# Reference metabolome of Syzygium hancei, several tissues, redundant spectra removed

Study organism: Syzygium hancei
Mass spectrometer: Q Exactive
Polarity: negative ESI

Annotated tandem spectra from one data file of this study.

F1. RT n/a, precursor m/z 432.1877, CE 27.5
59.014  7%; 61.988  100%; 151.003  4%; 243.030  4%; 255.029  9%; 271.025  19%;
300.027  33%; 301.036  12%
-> No confident match or formula.

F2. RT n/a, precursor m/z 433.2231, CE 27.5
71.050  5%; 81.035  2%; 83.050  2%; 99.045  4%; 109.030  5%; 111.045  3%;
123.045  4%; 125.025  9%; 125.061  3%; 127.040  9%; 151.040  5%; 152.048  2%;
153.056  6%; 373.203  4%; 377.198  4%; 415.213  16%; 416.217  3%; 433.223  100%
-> The ion is C24H33O7-. Estimated probability 1.00.
Peak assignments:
m/z 71.050 C4H7O-
m/z 81.035 C5H5O-
m/z 83.050 C5H7O-
m/z 99.045 C5H7O2-
m/z 109.030 C6H5O2-
m/z 111.045 C6H7O2-
m/z 123.045 C7H7O2-
m/z 125.025 C6H5O3-
m/z 125.061 C7H9O2-
m/z 127.040 C6H7O3-
m/z 151.040 C8H7O3-
m/z 152.048 C8H8O3-•
m/z 153.056 C8H9O3-
m/z 373.203 C22H29O5- (loss of C2H4O2)
m/z 377.198 C21H29O6- (loss of C3H4O)
m/z 415.213 C24H31O6- (loss of H2O)
m/z 433.223 precursor

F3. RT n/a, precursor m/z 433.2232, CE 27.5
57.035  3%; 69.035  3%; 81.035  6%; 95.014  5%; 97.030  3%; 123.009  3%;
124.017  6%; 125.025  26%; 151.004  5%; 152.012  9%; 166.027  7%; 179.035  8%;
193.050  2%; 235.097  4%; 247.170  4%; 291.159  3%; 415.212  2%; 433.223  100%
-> The ion is C24H33O7-. Estimated probability 1.00.
Peak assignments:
m/z 57.035 C3H5O-
m/z 69.035 C4H5O-
m/z 81.035 C5H5O-
m/z 95.014 C5H3O2-
m/z 97.030 C5H5O2-
m/z 124.017 C6H4O3-•
m/z 125.025 C6H5O3-
m/z 152.012 C7H4O4-•
m/z 166.027 C8H6O4-•
m/z 179.035 C9H7O4-
m/z 193.050 C10H9O4-
m/z 235.097 C13H15O4- (loss of C11H18O3)
m/z 247.170 C16H23O2- (loss of C8H10O5)
m/z 415.212 C24H31O6- (loss of H2O)
m/z 433.223 precursor

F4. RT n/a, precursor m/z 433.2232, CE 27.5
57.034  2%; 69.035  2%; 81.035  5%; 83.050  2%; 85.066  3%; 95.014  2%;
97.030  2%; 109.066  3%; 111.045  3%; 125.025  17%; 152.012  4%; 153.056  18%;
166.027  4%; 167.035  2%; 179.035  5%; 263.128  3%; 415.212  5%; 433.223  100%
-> The ion is C24H33O7-. Estimated probability 1.00.
Peak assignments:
m/z 57.034 C3H5O-
m/z 69.035 C4H5O-
m/z 81.035 C5H5O-
m/z 83.050 C5H7O-
m/z 85.066 C5H9O-
m/z 95.014 C5H3O2-
m/z 97.030 C5H5O2-
m/z 109.066 C7H9O-
m/z 111.045 C6H7O2-
m/z 125.025 C6H5O3-
m/z 152.012 C7H4O4-•
m/z 153.056 C8H9O3-
m/z 166.027 C8H6O4-•
m/z 167.035 C8H7O4-
m/z 179.035 C9H7O4-
m/z 263.128 C15H19O4- (loss of C9H14O3)
m/z 415.212 C24H31O6- (loss of H2O)
m/z 433.223 precursor

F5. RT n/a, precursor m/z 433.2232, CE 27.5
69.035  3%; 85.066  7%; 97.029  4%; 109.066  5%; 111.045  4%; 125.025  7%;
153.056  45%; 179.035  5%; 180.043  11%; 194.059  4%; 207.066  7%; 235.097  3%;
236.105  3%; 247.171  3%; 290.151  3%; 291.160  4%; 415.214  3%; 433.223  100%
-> The ion is C24H33O7-. Estimated probability 0.99.
Peak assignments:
m/z 69.035 C4H5O-
m/z 85.066 C5H9O-
m/z 97.029 C5H5O2-
m/z 109.066 C7H9O-
m/z 111.045 C6H7O2-
m/z 125.025 C6H5O3-
m/z 153.056 C8H9O3-
m/z 179.035 C9H7O4-
m/z 180.043 C9H8O4-•
m/z 207.066 C11H11O4-
m/z 235.097 C13H15O4- (loss of C11H18O3)
m/z 247.171 C16H23O2- (loss of C8H10O5)
m/z 291.160 C17H23O4- (loss of C7H10O3)
m/z 415.214 C24H31O6- (loss of H2O)
m/z 433.223 precursor

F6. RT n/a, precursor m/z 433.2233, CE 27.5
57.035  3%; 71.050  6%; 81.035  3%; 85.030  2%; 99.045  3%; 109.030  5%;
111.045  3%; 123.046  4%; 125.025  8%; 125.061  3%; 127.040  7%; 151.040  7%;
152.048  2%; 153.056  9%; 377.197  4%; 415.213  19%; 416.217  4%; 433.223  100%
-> The ion is C24H33O7-. Estimated probability 1.00.
Peak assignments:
m/z 57.035 C3H5O-
m/z 71.050 C4H7O-
m/z 81.035 C5H5O-
m/z 85.030 C4H5O2-
m/z 99.045 C5H7O2-
m/z 109.030 C6H5O2-
m/z 111.045 C6H7O2-
m/z 123.046 C7H7O2-
m/z 125.025 C6H5O3-
m/z 125.061 C7H9O2-
m/z 127.040 C6H7O3-
m/z 151.040 C8H7O3-
m/z 152.048 C8H8O3-•
m/z 153.056 C8H9O3-
m/z 377.197 C21H29O6- (loss of C3H4O)
m/z 415.213 C24H31O6- (loss of H2O)
m/z 433.223 precursor

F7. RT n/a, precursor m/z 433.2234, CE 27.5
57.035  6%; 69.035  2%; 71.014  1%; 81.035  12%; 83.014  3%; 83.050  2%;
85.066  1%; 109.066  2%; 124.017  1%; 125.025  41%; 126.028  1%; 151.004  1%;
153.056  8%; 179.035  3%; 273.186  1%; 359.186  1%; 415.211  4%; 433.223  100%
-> The ion is C24H33O7-. Estimated probability 1.00.
Peak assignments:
m/z 57.035 C3H5O-
m/z 69.035 C4H5O-
m/z 81.035 C5H5O-
m/z 83.014 C4H3O2-
m/z 83.050 C5H7O-
m/z 109.066 C7H9O-
m/z 125.025 C6H5O3-
m/z 153.056 C8H9O3-
m/z 179.035 C9H7O4-
m/z 433.223 precursor

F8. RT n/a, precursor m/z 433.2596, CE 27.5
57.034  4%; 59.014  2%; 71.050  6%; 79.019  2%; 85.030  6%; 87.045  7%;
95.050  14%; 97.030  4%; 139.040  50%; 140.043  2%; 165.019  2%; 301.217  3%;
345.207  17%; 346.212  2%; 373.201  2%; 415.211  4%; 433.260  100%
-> Likely formula C25H38O6 ([M-H]-, ion C25H37O6-). Estimated probability 0.97.
Peak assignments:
m/z 57.034 C3H5O-
m/z 71.050 C4H7O-
m/z 85.030 C4H5O2-
m/z 87.045 C4H7O2-
m/z 95.050 C6H7O-
m/z 97.030 C5H5O2-
m/z 139.040 C7H7O3-
m/z 301.217 C20H29O2- (loss of C5H8O4)
m/z 345.207 C21H29O4- (loss of C4H8O2)
m/z 433.260 precursor

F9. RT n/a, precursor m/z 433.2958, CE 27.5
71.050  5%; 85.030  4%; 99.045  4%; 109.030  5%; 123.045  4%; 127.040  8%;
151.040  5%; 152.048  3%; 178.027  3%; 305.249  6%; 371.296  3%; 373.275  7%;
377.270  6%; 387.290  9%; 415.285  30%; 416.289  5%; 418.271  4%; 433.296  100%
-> The ion is C26H41O5-. Class: Organooxygen compounds. Estimated probability 1.00.
Peak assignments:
m/z 71.050 C4H7O-
m/z 85.030 C4H5O2-
m/z 99.045 C5H7O2-
m/z 109.030 C6H5O2-
m/z 123.045 C7H7O2-
m/z 127.040 C6H7O3-
m/z 151.040 C8H7O3-
m/z 178.027 C9H6O4-•
m/z 305.249 C20H33O2- (loss of C6H8O3)
m/z 371.296 C25H39O2- (loss of CH2O3)
m/z 373.275 C24H37O3- (loss of C2H4O2)
m/z 377.270 C23H37O4- (loss of C3H4O)
m/z 387.290 C25H39O3- (loss of CH2O2)
m/z 415.285 C26H39O4- (loss of H2O)
m/z 433.296 precursor

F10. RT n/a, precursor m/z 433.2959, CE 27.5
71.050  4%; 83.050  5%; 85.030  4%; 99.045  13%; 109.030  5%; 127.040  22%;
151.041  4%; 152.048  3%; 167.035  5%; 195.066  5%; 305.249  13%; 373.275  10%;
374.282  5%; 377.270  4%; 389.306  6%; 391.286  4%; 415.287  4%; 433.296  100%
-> The ion is C26H41O5-. Class: Organooxygen compounds. Estimated probability 1.00.
Peak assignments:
m/z 71.050 C4H7O-
m/z 83.050 C5H7O-
m/z 85.030 C4H5O2-
m/z 99.045 C5H7O2-
m/z 109.030 C6H5O2-
m/z 127.040 C6H7O3-
m/z 151.041 C8H7O3-
m/z 152.048 C8H8O3-•
m/z 167.035 C8H7O4-
m/z 195.066 C10H11O4-
m/z 305.249 C20H33O2- (loss of C6H8O3)
m/z 373.275 C24H37O3- (loss of C2H4O2)
m/z 377.270 C23H37O4- (loss of C3H4O)
m/z 389.306 C25H41O3- (loss of CO2)
m/z 391.286 C24H39O4- (loss of C2H2O)
m/z 415.287 C26H39O4- (loss of H2O)
m/z 433.296 precursor

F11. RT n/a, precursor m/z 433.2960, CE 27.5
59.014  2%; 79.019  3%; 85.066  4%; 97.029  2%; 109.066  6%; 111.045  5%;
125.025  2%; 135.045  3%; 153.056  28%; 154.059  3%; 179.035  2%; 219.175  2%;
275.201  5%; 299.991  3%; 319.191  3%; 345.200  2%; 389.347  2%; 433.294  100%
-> The ion is C26H41O5-. Estimated probability 0.98.
Peak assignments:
m/z 59.014 C2H3O2-
m/z 79.019 C5H3O-
m/z 85.066 C5H9O-
m/z 97.029 C5H5O2-
m/z 109.066 C7H9O-
m/z 111.045 C6H7O2-
m/z 125.025 C6H5O3-
m/z 135.045 C8H7O2-
m/z 153.056 C8H9O3-
m/z 179.035 C9H7O4-
m/z 219.175 C15H23O-
m/z 275.201 C18H27O2- (loss of C8H14O3)
m/z 319.191 C19H27O4- (loss of C7H14O)
m/z 433.294 precursor

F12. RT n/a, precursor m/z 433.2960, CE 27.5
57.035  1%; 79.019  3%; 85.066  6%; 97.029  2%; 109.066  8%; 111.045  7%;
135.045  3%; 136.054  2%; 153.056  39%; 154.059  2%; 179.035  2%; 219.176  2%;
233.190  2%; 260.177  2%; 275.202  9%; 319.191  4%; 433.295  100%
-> The ion is C26H41O5-. Estimated probability 0.98.
Peak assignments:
m/z 79.019 C5H3O-
m/z 85.066 C5H9O-
m/z 97.029 C5H5O2-
m/z 109.066 C7H9O-
m/z 111.045 C6H7O2-
m/z 135.045 C8H7O2-
m/z 153.056 C8H9O3-
m/z 179.035 C9H7O4-
m/z 219.176 C15H23O-
m/z 275.202 C18H27O2- (loss of C8H14O3)
m/z 319.191 C19H27O4- (loss of C7H14O)
m/z 433.295 precursor

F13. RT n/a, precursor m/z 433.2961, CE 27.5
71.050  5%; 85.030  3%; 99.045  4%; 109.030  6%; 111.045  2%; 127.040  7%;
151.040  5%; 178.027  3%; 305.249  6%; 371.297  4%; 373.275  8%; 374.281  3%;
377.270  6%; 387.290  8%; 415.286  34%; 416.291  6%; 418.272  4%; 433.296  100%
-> The ion is C26H41O5-. Class: Organooxygen compounds. Estimated probability 1.00.
Peak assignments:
m/z 71.050 C4H7O-
m/z 85.030 C4H5O2-
m/z 99.045 C5H7O2-
m/z 109.030 C6H5O2-
m/z 111.045 C6H7O2-
m/z 127.040 C6H7O3-
m/z 151.040 C8H7O3-
m/z 305.249 C20H33O2- (loss of C6H8O3)
m/z 371.297 C25H39O2- (loss of CH2O3)
m/z 373.275 C24H37O3- (loss of C2H4O2)
m/z 377.270 C23H37O4- (loss of C3H4O)
m/z 387.290 C25H39O3- (loss of CH2O2)
m/z 415.286 C26H39O4- (loss of H2O)
m/z 418.272 C25H38O5-•
m/z 433.296 precursor

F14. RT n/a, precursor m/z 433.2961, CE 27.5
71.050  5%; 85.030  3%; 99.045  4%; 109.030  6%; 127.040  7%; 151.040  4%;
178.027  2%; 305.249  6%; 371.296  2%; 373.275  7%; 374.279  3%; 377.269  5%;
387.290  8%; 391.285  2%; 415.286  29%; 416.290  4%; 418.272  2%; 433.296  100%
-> The ion is C26H41O5-. Class: Organooxygen compounds. Estimated probability 1.00.
Peak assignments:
m/z 71.050 C4H7O-
m/z 85.030 C4H5O2-
m/z 99.045 C5H7O2-
m/z 109.030 C6H5O2-
m/z 127.040 C6H7O3-
m/z 151.040 C8H7O3-
m/z 305.249 C20H33O2- (loss of C6H8O3)
m/z 371.296 C25H39O2- (loss of CH2O3)
m/z 373.275 C24H37O3- (loss of C2H4O2)
m/z 391.285 C24H39O4- (loss of C2H2O)
m/z 415.286 C26H39O4- (loss of H2O)
m/z 433.296 precursor

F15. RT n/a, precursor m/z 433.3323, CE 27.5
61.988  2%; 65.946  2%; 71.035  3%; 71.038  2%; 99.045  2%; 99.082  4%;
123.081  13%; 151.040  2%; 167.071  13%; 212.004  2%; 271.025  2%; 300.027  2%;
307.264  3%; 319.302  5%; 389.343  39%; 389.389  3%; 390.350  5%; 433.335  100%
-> The ion is C27H45O4-. Estimated probability 0.97.
Peak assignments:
m/z 99.045 C5H7O2-
m/z 99.082 C6H11O-
m/z 123.081 C8H11O-
m/z 151.040 C8H7O3-
m/z 167.071 C9H11O3-
m/z 307.264 C20H35O2- (loss of C7H10O2)
m/z 319.302 C22H39O- (loss of C5H6O3)
m/z 389.343 C26H45O2- (loss of CO2)
m/z 433.335 precursor

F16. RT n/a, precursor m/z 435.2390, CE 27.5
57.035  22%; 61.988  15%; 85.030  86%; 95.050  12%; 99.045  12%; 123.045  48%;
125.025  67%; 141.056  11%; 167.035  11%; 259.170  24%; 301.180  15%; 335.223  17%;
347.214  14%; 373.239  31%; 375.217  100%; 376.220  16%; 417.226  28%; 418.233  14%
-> The ion is C24H35O7-. Estimated probability 0.99.
Peak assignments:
m/z 57.035 C3H5O-
m/z 85.030 C4H5O2-
m/z 95.050 C6H7O-
m/z 99.045 C5H7O2-
m/z 123.045 C7H7O2-
m/z 125.025 C6H5O3-
m/z 141.056 C7H9O3-
m/z 167.035 C8H7O4-
m/z 259.170 C17H23O2- (loss of C7H12O5)
m/z 335.223 C20H31O4- (loss of C4H4O3)
m/z 373.239 C23H33O4- (loss of CH2O3)
m/z 375.217 C22H31O5- (loss of C2H4O2)

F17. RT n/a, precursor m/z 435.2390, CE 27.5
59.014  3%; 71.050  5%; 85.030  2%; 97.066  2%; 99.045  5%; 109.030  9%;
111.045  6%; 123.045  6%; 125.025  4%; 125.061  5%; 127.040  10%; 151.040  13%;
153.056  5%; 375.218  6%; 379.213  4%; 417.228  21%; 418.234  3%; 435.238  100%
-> The ion is C24H35O7-. Estimated probability 1.00.
Peak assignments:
m/z 59.014 C2H3O2-
m/z 71.050 C4H7O-
m/z 85.030 C4H5O2-
m/z 97.066 C6H9O-
m/z 99.045 C5H7O2-
m/z 109.030 C6H5O2-
m/z 111.045 C6H7O2-
m/z 123.045 C7H7O2-
m/z 125.025 C6H5O3-
m/z 125.061 C7H9O2-
m/z 127.040 C6H7O3-
m/z 151.040 C8H7O3-
m/z 153.056 C8H9O3-
m/z 375.218 C22H31O5- (loss of C2H4O2)
m/z 379.213 C21H31O6- (loss of C3H4O)
m/z 417.228 C24H33O6- (loss of H2O)
m/z 435.238 precursor

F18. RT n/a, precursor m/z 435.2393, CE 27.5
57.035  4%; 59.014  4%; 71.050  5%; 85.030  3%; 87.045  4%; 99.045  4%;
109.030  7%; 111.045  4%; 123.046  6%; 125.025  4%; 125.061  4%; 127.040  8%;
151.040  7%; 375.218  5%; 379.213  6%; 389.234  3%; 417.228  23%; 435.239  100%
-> The ion is C24H35O7-. Estimated probability 1.00.
Peak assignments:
m/z 57.035 C3H5O-
m/z 59.014 C2H3O2-
m/z 71.050 C4H7O-
m/z 85.030 C4H5O2-
m/z 87.045 C4H7O2-
m/z 99.045 C5H7O2-
m/z 109.030 C6H5O2-
m/z 111.045 C6H7O2-
m/z 123.046 C7H7O2-
m/z 125.025 C6H5O3-
m/z 125.061 C7H9O2-
m/z 127.040 C6H7O3-
m/z 151.040 C8H7O3-
m/z 375.218 C22H31O5- (loss of C2H4O2)
m/z 379.213 C21H31O6- (loss of C3H4O)
m/z 389.234 C23H33O5- (loss of CH2O2)
m/z 417.228 C24H33O6- (loss of H2O)
m/z 435.239 precursor

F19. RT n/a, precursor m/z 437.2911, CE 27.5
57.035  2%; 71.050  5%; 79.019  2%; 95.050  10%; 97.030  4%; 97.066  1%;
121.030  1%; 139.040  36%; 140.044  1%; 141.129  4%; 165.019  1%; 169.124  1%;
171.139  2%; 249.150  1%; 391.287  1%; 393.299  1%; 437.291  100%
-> The ion is C25H41O6-. Estimated probability 1.00.
Peak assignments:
m/z 57.035 C3H5O-
m/z 71.050 C4H7O-
m/z 79.019 C5H3O-
m/z 95.050 C6H7O-
m/z 97.030 C5H5O2-
m/z 139.040 C7H7O3-
m/z 141.129 C9H17O-
m/z 171.139 C10H19O2-
m/z 437.291 precursor

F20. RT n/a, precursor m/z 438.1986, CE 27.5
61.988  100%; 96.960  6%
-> No annotation.

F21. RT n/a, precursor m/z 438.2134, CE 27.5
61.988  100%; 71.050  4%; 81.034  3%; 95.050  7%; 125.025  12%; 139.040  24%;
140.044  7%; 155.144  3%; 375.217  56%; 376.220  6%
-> Tentative composition C22H32NO8-. Estimated probability 0.79.
Peak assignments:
m/z 95.050 C6H7O-
m/z 125.025 C6H5O3-
m/z 139.040 C7H7O3-

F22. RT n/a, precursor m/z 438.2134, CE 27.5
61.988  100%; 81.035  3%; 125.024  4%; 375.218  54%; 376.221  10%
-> Tentative composition C22H32NO8-. Estimated probability 0.79.
Peak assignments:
m/z 125.024 C6H5O3-

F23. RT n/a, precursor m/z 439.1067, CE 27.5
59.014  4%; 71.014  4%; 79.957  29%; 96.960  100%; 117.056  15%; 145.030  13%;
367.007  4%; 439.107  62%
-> Likely formula C20H24O9S ([M-H]-, ion C20H23O9S-). Estimated probability 0.89.
Ranked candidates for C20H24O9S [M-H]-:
0.13 COc1cc(CC2COC(c3ccc(O)c(OC)c3)C2COS(=O)(=O)O)ccc1O (in silico)
0.05 COc1cc(C2c3cc(O)c(OC)cc3CC(CO)C2COS(=O)(=O)O)ccc1O
0.82 other
Peak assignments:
m/z 96.960 HO4S-
m/z 117.056 C5H9O3-
m/z 145.030 C9H5O2-
m/z 439.107 precursor

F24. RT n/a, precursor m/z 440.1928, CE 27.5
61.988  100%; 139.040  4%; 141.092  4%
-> Tentative composition C21H30NO9-. Estimated probability 0.68.
Peak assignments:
m/z 139.040 C7H7O3-
m/z 141.092 C8H13O2-

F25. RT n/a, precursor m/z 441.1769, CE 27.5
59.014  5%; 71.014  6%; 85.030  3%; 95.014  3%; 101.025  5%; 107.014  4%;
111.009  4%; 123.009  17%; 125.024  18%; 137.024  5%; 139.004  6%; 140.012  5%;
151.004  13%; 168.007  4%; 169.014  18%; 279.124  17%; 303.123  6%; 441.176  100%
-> Likely formula C21H30O10 ([M-H]-, ion C21H29O10-). Estimated probability 0.96.
Peak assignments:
m/z 59.014 C2H3O2-
m/z 71.014 C3H3O2-
m/z 85.030 C4H5O2-
m/z 95.014 C5H3O2-
m/z 101.025 C4H5O3-
m/z 111.009 C5H3O3-
m/z 125.024 C6H5O3-
m/z 137.024 C7H5O3-
m/z 140.012 C6H4O4-•
m/z 168.007 C7H4O5-•
m/z 169.014 C7H5O5-
m/z 279.124 C15H19O5- (loss of C6H10O5)
m/z 441.176 precursor

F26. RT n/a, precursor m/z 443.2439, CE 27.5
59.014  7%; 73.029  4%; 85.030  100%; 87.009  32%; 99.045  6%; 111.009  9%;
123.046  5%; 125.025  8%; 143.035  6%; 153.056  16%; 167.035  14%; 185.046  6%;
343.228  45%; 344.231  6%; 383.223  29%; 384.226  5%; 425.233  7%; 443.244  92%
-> The ion is C26H35O6-. Estimated probability 1.00.
Peak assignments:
m/z 59.014 C2H3O2-
m/z 73.029 C3H5O2-
m/z 85.030 C4H5O2-
m/z 87.009 C3H3O3-
m/z 99.045 C5H7O2-
m/z 111.009 C5H3O3-
m/z 123.046 C7H7O2-
m/z 125.025 C6H5O3-
m/z 143.035 C6H7O4-
m/z 153.056 C8H9O3-
m/z 167.035 C8H7O4-
m/z 185.046 C8H9O5-
m/z 343.228 C22H31O3- (loss of C4H4O3)
m/z 383.223 C24H31O4- (loss of C2H4O2)
m/z 443.244 precursor

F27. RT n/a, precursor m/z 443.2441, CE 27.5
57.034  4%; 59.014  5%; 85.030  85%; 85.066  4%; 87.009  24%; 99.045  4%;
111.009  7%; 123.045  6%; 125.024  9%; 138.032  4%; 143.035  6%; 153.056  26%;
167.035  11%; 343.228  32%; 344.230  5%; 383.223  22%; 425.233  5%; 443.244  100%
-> The ion is C26H35O6-. Estimated probability 1.00.
Peak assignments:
m/z 57.034 C3H5O-
m/z 59.014 C2H3O2-
m/z 85.030 C4H5O2-
m/z 85.066 C5H9O-
m/z 87.009 C3H3O3-
m/z 99.045 C5H7O2-
m/z 111.009 C5H3O3-
m/z 123.045 C7H7O2-
m/z 125.024 C6H5O3-
m/z 143.035 C6H7O4-
m/z 153.056 C8H9O3-
m/z 167.035 C8H7O4-
m/z 343.228 C22H31O3- (loss of C4H4O3)
m/z 383.223 C24H31O4- (loss of C2H4O2)
m/z 425.233 C26H33O5- (loss of H2O)
m/z 443.244 precursor

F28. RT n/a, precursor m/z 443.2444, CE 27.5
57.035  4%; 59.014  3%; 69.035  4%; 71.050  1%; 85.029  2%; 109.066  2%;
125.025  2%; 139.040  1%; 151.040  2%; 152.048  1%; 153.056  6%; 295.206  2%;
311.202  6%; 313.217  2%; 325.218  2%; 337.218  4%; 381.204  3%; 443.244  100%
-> Tentative composition C26H35O6-. Estimated probability 0.84.
Ranked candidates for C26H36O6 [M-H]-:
0.10 sarcotin F, COC1C=C(CCCC(C)=CC=CC(C)CCC=C(C)CC2OC(=O)C(C)=C2O)C(=O)O1
0.90 other
Peak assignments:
m/z 57.035 C3H5O-
m/z 59.014 C2H3O2-
m/z 69.035 C4H5O-
m/z 71.050 C4H7O-
m/z 85.029 C4H5O2-
m/z 109.066 C7H9O-
m/z 125.025 C6H5O3-
m/z 139.040 C7H7O3-
m/z 151.040 C8H7O3-
m/z 152.048 C8H8O3-•
m/z 153.056 C8H9O3-
m/z 311.202 C21H27O2- (loss of C5H8O4)
m/z 313.217 C21H29O2- (loss of C5H6O4)
m/z 325.218 C22H29O2- (loss of C4H6O4)
m/z 337.218 C23H29O2- (loss of C3H6O4)
m/z 443.244 precursor

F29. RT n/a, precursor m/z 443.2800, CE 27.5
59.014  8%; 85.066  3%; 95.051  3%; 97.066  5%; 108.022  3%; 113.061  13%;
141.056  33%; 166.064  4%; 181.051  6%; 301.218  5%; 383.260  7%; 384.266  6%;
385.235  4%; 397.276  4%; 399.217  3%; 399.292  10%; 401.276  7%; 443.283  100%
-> The ion is C27H39O5-. Estimated probability 0.95.
Peak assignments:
m/z 59.014 C2H3O2-
m/z 85.066 C5H9O-
m/z 95.051 C6H7O-
m/z 97.066 C6H9O-
m/z 113.061 C6H9O2-
m/z 141.056 C7H9O3-
m/z 166.064 C9H10O3-•
m/z 181.051 C9H9O4-
m/z 301.218 C20H29O2- (loss of C7H10O3)
m/z 383.260 C25H35O3- (loss of C2H4O2)
m/z 397.276 C26H37O3- (loss of CH2O2)
m/z 399.292 C26H39O3- (loss of CO2)
m/z 443.283 precursor
